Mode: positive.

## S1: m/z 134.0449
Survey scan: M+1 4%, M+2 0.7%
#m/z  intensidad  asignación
74.0238  1000  C2H4NO2+ loss of C2H4O2
88.0394  722  C3H6NO2+ loss of CH2O2
116.0339  106  C4H6NO3+ loss of H2O
134.0447  39  C4H8NO4+ (precursor)
60.0082  25
Result: Ion formula C4H8NO4+; adduct and structure open. Class: Carboxylic acids and derivatives. May be an in-source fragment. Confidence 1.00. Observed at 557 s. Collision energy 30.

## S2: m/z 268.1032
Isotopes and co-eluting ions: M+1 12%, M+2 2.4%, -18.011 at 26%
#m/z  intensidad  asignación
250.0924  1000  C9H16NO7+ loss of H2O
232.0819  713  C9H14NO6+ loss of 2 H2O
130.0501  355  C5H8NO3+
172.0607  238  C7H10NO4+ loss of C2H8O4
106.0501  196  C3H8NO3+
97.0286  180  C5H5O2+
184.0606  133  C8H10NO4+ loss of CH8O4
118.0500  131  C4H8NO3+
202.0714  128  C8H12NO5+ loss of CH6O3
268.1033  106  C9H18NO8+ (precursor)
88.0395  84  C3H6NO2+
204.0866  77  C8H14NO5+ loss of CH2O2 + H2O
214.0719  65  C9H12NO5+ loss of 3 H2O
84.0446  59  C4H6NO+
143.0577  54
126.0552  53  C6H8NO2+
142.0504  52  C6H8NO3+
186.0766  49  C8H12NO4+ loss of CH6O4
127.0391  46  C6H7O3+
60.0447  44  C2H6NO+
138.0546  30
103.0390  29
222.0974  27
156.0654  25
136.0619  25
102.0550  24
69.0336  23
168.0658  20
Result: Likely formula C9H17NO8 ([M+H]+, ion C9H18NO8+). Confidence 1.00. Observed at 557 s. Collision energy 30.
Structure candidates for C9H17NO8 [M+H]+, most likely first: N-(1-Deoxy-1-fructosyl)serine, O=C(O)C(CO)NCC1(O)OC(CO)C(O)C1O: 0.11 | other: 0.89

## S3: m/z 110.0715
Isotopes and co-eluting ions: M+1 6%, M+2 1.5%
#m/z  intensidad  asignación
110.0714  1000  C5H8N3+ (precursor)
83.0605  482  C4H7N2+ loss of HCN
93.0449  346  C5H5N2+ loss of NH3
56.0498  60  C3H6N+ loss of C2H2N2
81.0450  38  C4H5N2+ loss of CH3N
82.0526  11
Result: Ion formula C5H8N3+; adduct and structure open. May be an in-source fragment. Confidence 1.00. Observed at 557 s. Collision energy 30.

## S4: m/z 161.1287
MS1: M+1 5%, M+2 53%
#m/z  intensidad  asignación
84.0809  1000  C5H10N+ loss of C2H7NO2
130.0864  688  C6H12NO2+ loss of CH5N
72.0809  602
161.1287  302  C7H17N2O2+ (precursor)
144.1022  255  C7H14NO2+ loss of NH3
98.0966  68  C6H12N+ loss of CH5NO2
116.1071  41  C6H14NO+ loss of CH3NO
Result: [M+H]+ of C7H16N2O2. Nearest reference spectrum N-Methyllysine, CNCCCCC(N)C(=O)O; the fit is partial, so an isomer is as likely. Observed at 557 s. Collision energy 30.

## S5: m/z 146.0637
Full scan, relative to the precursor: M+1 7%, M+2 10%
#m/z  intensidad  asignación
146.0635  1000  C6H12NOS+ (precursor)
61.0110  649  C2H5S+ loss of C4H7NO
55.0547  645  C4H7+ loss of C2H5NOS
101.0422  529  C5H9S+ loss of CH3NO
82.0653  465  C5H8N+ loss of CH4OS
98.0602  413  C5H8NO+ loss of CH4S
87.0266  384  C4H7S+ loss of C2H5NO
65.0058  304  CH5OS+ loss of C5H7N
75.0265  81  C3H7S+ loss of C3H5NO
129.0371  77  C6H9OS+ loss of NH3
86.0603  70  C4H8NO+ loss of C2H4S
81.0337  65  C5H5O+ loss of CH7NS
100.1233  59
Result: Ion formula C6H12NOS+; adduct and structure open. Class: Sulfoxides. Confidence 1.00. Observed at 558 s. Collision energy 30.

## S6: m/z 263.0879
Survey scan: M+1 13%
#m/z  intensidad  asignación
130.0500  1000  C5H8NO3+
114.1027  152
173.1400  150
227.1504  104
263.0876  79  C9H15N2O7+ (precursor)
131.1292  68
204.1233  64
102.0551  57  C4H8NO2+
70.0653  45  C4H8N+
186.1122  42
235.0930  40
217.0821  30
56.0498  28
72.0809  28
60.0560  27
144.1022  24
112.0871  23
Result: Likely formula C9H14N2O7 ([M+H]+, ion C9H15N2O7+). Confidence 0.90. Observed at 558 s. Collision energy 30.
Structure candidates for C9H14N2O7 [M+H]+, most likely first: O=CN(CCN(CC(=O)O)CC(=O)O)CC(=O)O (in silico): 0.22 | other: 0.78

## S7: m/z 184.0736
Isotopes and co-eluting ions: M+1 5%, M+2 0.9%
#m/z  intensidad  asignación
184.0736  1000  C5H15NO4P+ (precursor)
86.0966  352  C5H12N+ loss of H3PO4
125.0000  217  C2H6O4P+ loss of C3H9N
60.0811  77  C3H10N+
104.1071  9
Result: Ion formula C5H15NO4P+; adduct and structure open. Confidence 1.00. Observed at 558 s. Collision energy 30.

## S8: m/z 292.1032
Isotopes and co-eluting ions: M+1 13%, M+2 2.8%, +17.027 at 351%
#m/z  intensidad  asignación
292.1029  1000  C11H18NO8+ (precursor)
274.0921  634  C11H16NO7+ loss of H2O
226.0711  584  C10H12NO5+ loss of CH6O3
148.0606  372  C5H10NO4+
97.0286  352  C5H5O2+
246.0975  232  C10H16NO6+ loss of CH2O2
130.0500  218  C5H8NO3+
208.0609  171  C10H10NO4+ loss of CH8O4
160.0606  161
84.0445  132  C4H6NO+
127.0391  127  C6H7O3+
142.0501  119  C6H8NO3+
102.0551  102  C4H8NO2+
114.0551  93  C5H8NO2+
180.0659  81  C9H10NO3+
161.0683  66
228.0869  66  C10H14NO5+ loss of CH2O2 + H2O
256.0816  63  C11H14NO6+ loss of 2 H2O
85.0285  59  C4H5O2+
143.0579  56
238.0712  52  C11H12NO5+ loss of 3 H2O
69.0337  48
210.0762  43  C10H12NO4+ loss of CH6O4
162.0552  42  C9H8NO2+
192.0659  41  C10H10NO3+
126.0550  40  C6H8NO2+
81.0337  31  C5H5O+
96.0444  25  C5H6NO+
Result: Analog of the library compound (O=CC(NC(CCC(=O)O)C(=O)O)C(O)C(O)C(O)CO); mass difference -18.0106, -H2O. Ion formula C11H18NO8+. Treat the relationship as a lead only. Observed at 558 s. Collision energy 30.

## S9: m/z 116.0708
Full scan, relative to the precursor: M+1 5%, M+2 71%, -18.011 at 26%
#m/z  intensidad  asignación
70.0653  1000  C4H8N+ loss of CH2O2
116.0707  241  C5H10NO2+ (precursor)
74.0238  64  C2H4NO2+ loss of C3H6
Result: Ion formula C5H10NO2+; adduct and structure open. May be an in-source fragment. Confidence 1.00. Observed at 558 s. Collision energy 30.

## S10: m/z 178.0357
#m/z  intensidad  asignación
114.0374  1000  C5H8NS+ loss of CH4OS
119.0527  135  C5H11OS+ loss of CHNS
55.0547  129  C4H7+
71.9904  121  C2H2NS+
133.0371  38
178.0359  38  C6H12NOS2+ (precursor)
132.0659  31
172.9525  22
70.0652  22
Result: [M+H]+ of C6H11NOS2: sulforaphane, C[S+]([O-])CCCCN=C=S, or an isomer much like it. Confidence 0.96. Observed at 559 s. Collision energy 30.
Structure candidates for C6H11NOS2 [M+H]+, most likely first: sulforaphane, C[S+]([O-])CCCCN=C=S: 0.46 | other: 0.54

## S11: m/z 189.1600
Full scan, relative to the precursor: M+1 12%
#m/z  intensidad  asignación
130.0864  1000  C6H12NO2+ loss of C3H9N
189.1598  842  C9H21N2O2+ (precursor)
84.0809  781  C5H10N+
60.0811  488  C3H10N+
144.1381  33
116.0706  23
74.0713  22
72.0809  20
Result: Ion formula C9H21N2O2+; adduct and structure open. Confidence 1.00. Observed at 559 s. Collision energy 30.

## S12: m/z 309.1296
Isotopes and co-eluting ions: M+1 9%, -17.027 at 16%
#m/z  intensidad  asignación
273.1083  1000  C11H17N2O6+ loss of 2 H2O
225.0872  785  C10H13N2O4+ loss of CH8O4
208.0606  612  C10H10NO4+
130.0500  599  C5H8NO3+
291.1188  453  C11H19N2O7+ loss of H2O
97.0285  279  C5H5O2+
309.1295  205  C11H21N2O8+ (precursor)
256.0819  175  C11H14NO6+ loss of 2 H2O + NH3
238.0713  169  C11H12NO5+ loss of H9NO3
81.0336  122  C5H5O+
147.0764  104  C5H11N2O3+
84.0446  101  C4H6NO+
142.0500  99  C6H8NO3+
192.0656  88  C10H10NO3+
237.0872  86  C11H13N2O4+ loss of H8O4
157.0612  79  C6H9N2O3+
209.0926  73  C10H13N2O3+
255.0980  68  C11H15N2O5+ loss of 3 H2O
226.0713  67  C10H12NO5+ loss of CH9NO3
159.0760  63  C6H11N2O3+
180.0663  50  C9H10NO3+
144.0658  46  C6H10NO3+
111.0444  45  C6H7O2+
176.0710  43  C10H10NO2+
127.0392  40
162.0548  39
164.0706  38
227.1026  37
Result: Likely formula C11H20N2O8 ([M+H]+, ion C11H21N2O8+). Confidence 1.00. Observed at 559 s. Collision energy 30.
Structure candidates for C11H20N2O8 [M+H]+, most likely first: NC(=O)CCC(NCC(=O)C(O)C(O)C(O)CO)C(=O)O: 0.45 | NC(=O)CCC(NC(C=O)C(O)C(O)C(O)CO)C(=O)O (in silico): 0.03 | other: 0.52

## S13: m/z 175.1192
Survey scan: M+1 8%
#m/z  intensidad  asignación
175.1192  1000  C6H15N4O2+ (precursor)
70.0653  547  C4H8N+
60.0559  527
116.0708  483  C5H10NO2+ (*CCCC(N)C(=O)O)
130.0863  218
84.0809  202
130.0976  176  C5H12N3O+ loss of CH3NO
158.0926  165  C6H12N3O2+ loss of NH3
72.0810  52  C4H10N+
112.0871  47  C5H10N3+ loss of CH5NO2
130.1226  43
157.1086  36  C6H13N4O+ loss of H2O
115.0866  30  C5H11N2O+ loss of CH4N2O
129.0742  12
Result: [M+H]+, C6H14N4O2, NC(N)=NCCCC(N)C(=O)O, Arginine [level 2]. Observed at 560 s. Collision energy 30.

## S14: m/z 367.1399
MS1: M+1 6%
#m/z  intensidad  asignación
184.0736  1000  C5H15NO4P+
104.1071  398  C5H14NO+
367.1399  109  C10H29N2O8P2+ (precursor)
86.0965  43  C5H12N+
Result: Ion formula C10H29N2O8P2+; adduct and structure open. Another ion of the same compound would help confirm this. Confidence 0.98. Observed at 560 s. Collision energy 30.

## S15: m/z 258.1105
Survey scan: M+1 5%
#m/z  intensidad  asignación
104.1071  1000  C5H14NO+
258.1103  370  C8H21NO6P+ (precursor)
125.0000  91  C2H6O4P+
184.0736  76  C5H15NO4P+ loss of C3H6O2
241.0823  72
86.0965  56  C5H12N+
60.0812  25  C3H10N+
195.0767  21
Result: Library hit: Glycero-3-phosphocholine; C8H21NO6P; [M]+; C[N+](C)(C)CCOP(=O)(O)OCC(O)CO. Observed at 560 s. Collision energy 30.

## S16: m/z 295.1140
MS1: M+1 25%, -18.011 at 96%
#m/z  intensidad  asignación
211.0716  1000  C9H11N2O4+ loss of CH8O4
259.0930  857  C10H15N2O6+ loss of 2 H2O
277.1032  224  C10H17N2O7+ loss of H2O
194.0450  206  C9H8NO4+
87.0553  189  C3H7N2O+
259.0429  154
133.0607  120  C4H9N2O3+
150.0551  98  C8H8NO2+
214.0169  93
241.0811  84
197.0925  81  C9H13N2O3+ loss of CH6O5
145.0611  70  C5H9N2O3+
81.0334  68  C5H5O+
192.0326  63
165.0658  59  C8H9N2O2+
166.0503  57  C8H8NO3+
108.0443  52  C6H6NO+
241.0270  33
211.0484  32
179.0813  30
295.1160  26  C10H19N2O8+ (precursor)
84.0447  25
167.0820  25
127.0388  25
195.0770  24
200.0564  24
122.0601  23
205.1254  23
Result: Likely formula C10H18N2O8 ([M+H]+, ion C10H19N2O8+). Confidence 0.98. Observed at 560 s. Collision energy 30.
Structure candidates for C10H18N2O8 [M+H]+, most likely first: Fructose-asparagine, NC(=O)CC(NCC(=O)C(O)C(O)C(O)CO)C(=O)O: 0.31 | NC(=O)CC(NCC1(O)OCC(O)C(O)C1O)C(=O)O: 0.04 | NC(=O)CC(NC(C=O)C(O)C(O)C(O)CO)C(=O)O (in silico): 0.04 | other: 0.61

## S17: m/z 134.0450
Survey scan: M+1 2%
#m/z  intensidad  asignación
74.0238  1000  C2H4NO2+ loss of C2H4O2
88.0395  660  C3H6NO2+ loss of CH2O2
116.0339  91  C4H6NO3+ loss of H2O
134.0442  37  C4H8NO4+ (precursor)
59.0890  22
63.0920  22
Result: Ion formula C4H8NO4+; adduct and structure open. Confidence 1.00. Observed at 561 s. Collision energy 30.

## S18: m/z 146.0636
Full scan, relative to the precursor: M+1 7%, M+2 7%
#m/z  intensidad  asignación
146.0634  1000  C6H12NOS+ (precursor)
61.0110  726  C2H5S+ loss of C4H7NO
55.0547  713  C4H7+ loss of C2H5NOS
101.0420  666  C5H9S+ loss of CH3NO
82.0652  625  C5H8N+ loss of CH4OS
87.0264  512  C4H7S+ loss of C2H5NO
98.0599  348  C5H8NO+ loss of CH4S
65.0056  309  CH5OS+ loss of C5H7N
129.0363  144  C6H9OS+ loss of NH3
75.0263  142  C3H7S+ loss of C3H5NO
81.0335  141  C5H5O+ loss of CH7NS
70.0651  87  C4H8N+ loss of C2H4OS
66.9511  65
Result: Ion formula C6H12NOS+; adduct and structure open. Class: Sulfoxides. Confidence 1.00. Observed at 561 s. Collision energy 30.

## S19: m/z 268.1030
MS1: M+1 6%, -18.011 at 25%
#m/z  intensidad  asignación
250.0923  1000  C9H16NO7+ loss of H2O
232.0819  703  C9H14NO6+ loss of 2 H2O
130.0500  475  C5H8NO3+
172.0608  271  C7H10NO4+ loss of C2H8O4
106.0501  244  C3H8NO3+
97.0285  220  C5H5O2+
118.0500  188  C4H8NO3+
184.0609  157  C8H10NO4+ loss of CH8O4
268.1030  154  C9H18NO8+ (precursor)
136.0616  136
202.0709  128  C8H12NO5+ loss of CH6O3
88.0395  120  C3H6NO2+
204.0864  97  C8H14NO5+ loss of CH2O2 + H2O
142.0502  87  C6H8NO3+
143.0573  82
60.0447  77  C2H6NO+
127.0390  77  C6H7O3+
186.0761  72  C8H12NO4+ loss of CH6O4
84.0446  63  C4H6NO+
214.0706  62  C9H12NO5+ loss of 3 H2O
138.0551  28
102.0552  27
85.0283  25
196.0612  25
126.0551  24
222.0978  23
69.0338  22
250.0627  20
Result: Likely formula C9H17NO8 ([M+H]+, ion C9H18NO8+). Confidence 1.00. Observed at 561 s. Collision energy 30.
Structure candidates for C9H17NO8 [M+H]+, most likely first: N-(1-Deoxy-1-fructosyl)serine, O=C(O)C(CO)NCC1(O)OC(CO)C(O)C1O: 0.11 | other: 0.89

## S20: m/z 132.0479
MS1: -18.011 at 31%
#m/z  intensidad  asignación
61.0110  1000  C2H5S+ loss of C3H5NO
73.0843  739
84.0450  202  C4H6NO+ loss of CH4S
86.0963  172
Result: Likely formula C5H9NOS ([M+H]+, ion C5H10NOS+). Confidence 0.91. Observed at 562 s. Collision energy 30.
Structure candidates for C5H11NO2S [M+H-H2O]+, most likely first: Methionine, CSCCC(N)C(=O)O: 0.16 | other: 0.84

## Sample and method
Sample origin: Arabidopsis thaliana
Mass spectrometer: Thermo Q Exactive HF hybrid Orbitrap
Material: plant tissue
Method: HILIC amide, positive mode
Project: Arabidopsis Nit1 knockout metabolomics
Accession: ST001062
